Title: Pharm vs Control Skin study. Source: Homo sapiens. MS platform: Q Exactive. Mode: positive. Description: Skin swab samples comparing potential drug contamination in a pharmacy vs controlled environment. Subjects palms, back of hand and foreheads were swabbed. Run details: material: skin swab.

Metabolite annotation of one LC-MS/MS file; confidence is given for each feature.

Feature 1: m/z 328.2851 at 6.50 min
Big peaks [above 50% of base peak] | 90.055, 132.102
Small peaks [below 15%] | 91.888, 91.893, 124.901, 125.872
Composition C19H38NO3+; not identified further. Confidence 0.98.
Chance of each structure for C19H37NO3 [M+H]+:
17% 2-[hexadecanoyl(methyl)amino]acetic acid, CCCCCCCCCCCCCCCC(=O)N(C)CC(=O)O
13% Ala-C16:0, CCCCCCCCCCCCCCCC(=O)NC(C)C(=O)O
70% none of these
Assigned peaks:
90.055 = C3H8NO2+
132.102 = C6H14NO2+ loss of C13H24O

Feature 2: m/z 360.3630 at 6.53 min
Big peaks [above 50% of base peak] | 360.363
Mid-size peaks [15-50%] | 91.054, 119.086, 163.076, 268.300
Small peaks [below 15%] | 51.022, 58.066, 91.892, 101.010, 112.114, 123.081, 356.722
Cetalkonium, CCCCCCCCCCCCCCCC[N+](C)(C)Cc1ccccc1 or a close isomer (C25H46N, [M]+). Likely class: Benzene and substituted derivatives. Confidence 0.90.
Chance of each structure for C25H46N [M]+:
90% Cetalkonium, CCCCCCCCCCCCCCCC[N+](C)(C)Cc1ccccc1
10% none of these
Assigned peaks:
58.066 = C3H8N+
91.054 = C7H7+
119.086 = C9H11+
268.300 = C18H38N+ loss of C7H8
360.363 = C25H46N+ (precursor)

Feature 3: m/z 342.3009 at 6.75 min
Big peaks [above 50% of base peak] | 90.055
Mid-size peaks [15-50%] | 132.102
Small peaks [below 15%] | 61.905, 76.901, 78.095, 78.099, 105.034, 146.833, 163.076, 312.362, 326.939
Composition C20H40NO3+; not identified further. Likely class: Carboxylic acids and derivatives. Confidence 0.96.
Assigned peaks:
90.055 = C3H8NO2+
105.034 = C7H5O+
132.102 = C6H14NO2+

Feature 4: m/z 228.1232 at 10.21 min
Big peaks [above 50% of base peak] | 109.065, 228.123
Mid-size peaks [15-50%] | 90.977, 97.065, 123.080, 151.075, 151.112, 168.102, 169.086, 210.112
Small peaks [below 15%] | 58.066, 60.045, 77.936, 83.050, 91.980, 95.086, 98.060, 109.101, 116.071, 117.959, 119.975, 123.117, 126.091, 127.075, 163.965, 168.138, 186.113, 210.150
Composition C11H18NO4+; not identified further. Confidence 0.98.
Assigned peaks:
58.066 = C3H8N+ loss of C8H10O4
60.045 = C2H6NO+ loss of C9H12O3
83.050 = C5H7O+ loss of C6H11NO3
95.086 = C7H11+ loss of C4H7NO4
97.065 = C6H9O+ loss of C5H9NO3
98.060 = C5H8NO+ loss of C6H10O3
109.065 = C7H9O+ loss of C4H9NO3
109.101 = C8H13+ loss of C3H5NO4
116.071 = C5H10NO2+ loss of C6H8O2
123.080 = C8H11O+ loss of C3H7NO3
123.117 = C9H15+ loss of C2H3NO4
126.091 = C7H12NO+ loss of C4H6O3
127.075 = C7H11O2+ loss of C4H7NO2
151.075 = C9H11O2+ loss of C2H7NO2
151.112 = C10H15O+ loss of CH3NO3
168.102 = C9H14NO2+ loss of C2H4O2
169.086 = C9H13O3+ loss of C2H5NO
186.113 = C9H16NO3+ loss of C2H2O
210.112 = C11H16NO3+ loss of H2O
228.123 = C11H18NO4+ (precursor)
